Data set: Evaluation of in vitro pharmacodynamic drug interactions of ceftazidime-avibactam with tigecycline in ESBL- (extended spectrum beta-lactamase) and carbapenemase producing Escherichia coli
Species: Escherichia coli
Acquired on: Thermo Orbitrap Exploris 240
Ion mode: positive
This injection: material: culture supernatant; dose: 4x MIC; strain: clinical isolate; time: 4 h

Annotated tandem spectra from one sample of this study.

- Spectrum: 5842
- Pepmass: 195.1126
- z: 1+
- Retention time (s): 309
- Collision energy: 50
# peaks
70.065 (48.9) [C4H8N+]
82.065 (1.9)
84.044 (2.5) [C4H6NO+]
97.076 (2.0) [C5H9N2+ (C5H6O2 lost)]
98.060 (32.2) [C5H8NO+ (C5H7NO lost)]
122.096 (7.1) [C8H12N+ (C2H3NO2 lost)]
125.071 (35.3) [C6H9N2O+ (C4H6O lost)]
139.087 (3.5) [C7H11N2O+ (C3H4O lost)]
154.074 (3.2)
167.118 (30.4) [C9H15N2O+ (CO lost)]
195.113 (100.0) [C10H15N2O2+ (precursor)]
Annotation: The ion is C10H15N2O2+. Class: Carboxylic acids and derivatives. Confidence 1.00.

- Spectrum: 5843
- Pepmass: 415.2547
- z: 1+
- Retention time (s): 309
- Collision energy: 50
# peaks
70.065 (100.0) [C4H8N+]
72.081 (33.1) [C4H10N+]
74.060 (10.8) [C3H8NO+]
169.133 (14.2) [C9H17N2O+]
171.112 (13.8) [C8H15N2O2+]
197.128 (7.4) [C10H17N2O2+]
199.107 (8.3) [C9H15N2O3+]
Annotation: C19H35N4O6+; most likely C19H34N4O6 as [M+H]+. No structure assigned. Confidence 1.00.
Ranked candidates for C19H34N4O6 [M+H]+: CC(C)C(NC(=O)C(NC(=O)C1CCCN1C(=O)C(N)C(C)O)C(C)C)C(=O)O (in silico): 0.21; something else: 0.79

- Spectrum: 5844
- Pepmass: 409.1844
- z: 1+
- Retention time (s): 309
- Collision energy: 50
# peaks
70.065 (86.3) [C4H8N+]
86.096 (73.9) [C5H12N+]
110.071 (44.3) [C5H8N3+]
120.081 (100.0) [C8H10N+]
165.216 (48.2)
181.934 (49.1)
280.184 (40.9)
284.283 (39.7)
354.325 (39.3)
409.182 (71.8) [C17H30KN4O5+ (precursor)]
Annotation: C17H30KN4O5+; most likely C17H30N4O5 as [M+K]+. No structure assigned. Class: Polypeptides. This ion alone may not settle the call. Confidence 0.93.

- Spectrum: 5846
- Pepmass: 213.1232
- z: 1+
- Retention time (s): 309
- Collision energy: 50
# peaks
58.065 (3.8)
70.065 (100.0) [C4H8N+]
72.081 (4.4) [C4H10N+]
84.044 (4.5) [C4H6NO+]
86.097 (5.6) [C5H12N+]
116.071 (10.0) [C5H10NO2+ (C5H7NO lost)]
213.123 (10.0) [C10H17N2O3+ (precursor)]
Annotation: The ion is C10H17N2O3+. Class: Carboxylic acids and derivatives. May be an in-source fragment. Confidence 1.00.

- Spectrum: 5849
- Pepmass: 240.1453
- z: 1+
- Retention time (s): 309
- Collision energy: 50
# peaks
56.050 (7.3) [C3H6N+]
60.056 (5.5)
70.065 (17.6) [C4H8N+]
71.049 (20.6) [C4H7O+]
83.060 (4.4) [C4H7N2+]
111.055 (36.4) [C5H7N2O+]
111.090 (3.2)
138.101 (3.0)
139.050 (17.2) [C6H7N2O2+]
153.101 (10.7) [C8H13N2O+ (C2H5N3O lost)]
163.087 (3.9)
181.097 (100.0) [C9H13N2O2+ (CH5N3 lost)]
223.119 (12.6) [C10H15N4O2+ (NH3 lost)]
240.145 (17.7) [C10H18N5O2+ (precursor)]
Annotation: C10H18N5O2+; most likely C10H17N5O2 as [M+H]+. No structure assigned. Confidence 0.85.
